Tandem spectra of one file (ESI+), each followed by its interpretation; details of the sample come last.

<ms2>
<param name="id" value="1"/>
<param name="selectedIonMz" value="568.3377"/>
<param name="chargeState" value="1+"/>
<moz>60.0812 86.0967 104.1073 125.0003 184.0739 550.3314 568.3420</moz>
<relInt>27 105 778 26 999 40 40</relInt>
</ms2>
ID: Fragments: 184.0739 C5H15NO4P+, 104.1073 C5H14NO+, 86.0967 C5H12N+. lysophosphatidylcholine; LPC 22:6; C30H50NO7P; [M+H]+. It comes off at 2.5 min. Collision energy 27.5.

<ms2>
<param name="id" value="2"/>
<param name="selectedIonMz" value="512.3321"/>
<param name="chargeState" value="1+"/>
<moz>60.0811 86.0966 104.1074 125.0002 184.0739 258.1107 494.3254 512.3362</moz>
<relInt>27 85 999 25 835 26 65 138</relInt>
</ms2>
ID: Assigned ions: 184.0739 C5H15NO4P+, 104.1074 C5H14NO+. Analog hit: LPC 16:1 | [M+H]+ | delta +18.0106 | +H2O. Ion formula C24H51NO8P+. Probably water added: a hydrated form, or a less dehydrated ion of the same compound; the site is not known. It comes off at 2.5 min. Collision energy 27.5.

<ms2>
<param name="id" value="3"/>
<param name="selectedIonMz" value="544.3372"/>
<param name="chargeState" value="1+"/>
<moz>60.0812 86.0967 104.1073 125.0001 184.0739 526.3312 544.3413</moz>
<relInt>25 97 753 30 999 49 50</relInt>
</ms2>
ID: Main product ions: 184.0739 C5H15NO4P+, 104.1073 C5H14NO+. [M+H]+ of LPC 20:4, C28H50NO7P (rule-based lipid annotation). It comes off at 2.6 min. Collision energy 27.5.

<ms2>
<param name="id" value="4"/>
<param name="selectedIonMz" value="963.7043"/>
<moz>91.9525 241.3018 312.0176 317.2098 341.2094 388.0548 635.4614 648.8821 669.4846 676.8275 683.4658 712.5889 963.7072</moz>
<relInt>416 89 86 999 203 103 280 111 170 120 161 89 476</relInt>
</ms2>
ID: Not annotated. It comes off at 18.0 min. Collision energy 27.5.

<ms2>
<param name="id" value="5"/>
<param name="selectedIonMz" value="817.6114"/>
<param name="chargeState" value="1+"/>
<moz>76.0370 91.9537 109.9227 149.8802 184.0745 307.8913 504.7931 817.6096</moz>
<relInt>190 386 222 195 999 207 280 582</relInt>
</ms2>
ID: Unassigned. It comes off at 18.1 min. Collision energy 27.5.

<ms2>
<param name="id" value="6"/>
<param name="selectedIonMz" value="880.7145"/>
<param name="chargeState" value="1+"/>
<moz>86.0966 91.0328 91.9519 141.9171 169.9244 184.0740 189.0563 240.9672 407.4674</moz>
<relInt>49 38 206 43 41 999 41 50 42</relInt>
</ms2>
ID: Main product ions: 184.0740 C5H15NO4P+, 86.0966 C5H12N+. Lipid: PC O-44:4 (C52H98NO7P, [M+H]+). Only the total of carbons and double bonds is known. It comes off at 18.3 min. Collision energy 27.5.

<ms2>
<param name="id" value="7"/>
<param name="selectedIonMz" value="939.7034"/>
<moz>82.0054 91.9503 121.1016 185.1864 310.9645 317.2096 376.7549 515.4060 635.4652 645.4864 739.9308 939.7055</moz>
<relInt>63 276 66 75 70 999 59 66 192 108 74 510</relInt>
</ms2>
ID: Unassigned. It comes off at 18.3 min. Collision energy 27.5.

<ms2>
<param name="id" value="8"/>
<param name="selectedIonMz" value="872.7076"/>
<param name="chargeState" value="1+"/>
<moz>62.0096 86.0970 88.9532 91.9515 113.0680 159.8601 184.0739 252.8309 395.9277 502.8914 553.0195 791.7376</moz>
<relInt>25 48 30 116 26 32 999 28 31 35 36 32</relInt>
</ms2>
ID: Peaks explained: 184.0739 C5H15NO4P+, 86.0970 C5H12N+. Lipid: PC 42:1 (C50H98NO8P, [M+H]+). Only the total of carbons and double bonds is known. It comes off at 18.4 min. Collision energy 27.5.

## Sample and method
Species: Mus musculus
Instrument: Thermo Q Exactive Orbitrap
Run details: material: blood plasma; treatment: dimethyl fumarate; medium: control diet; diet: ctrl; chromatography: Reversed phase; Thermo Acclaim C30 (150 x 2.1mm,3um); sample source: Plasma
Project: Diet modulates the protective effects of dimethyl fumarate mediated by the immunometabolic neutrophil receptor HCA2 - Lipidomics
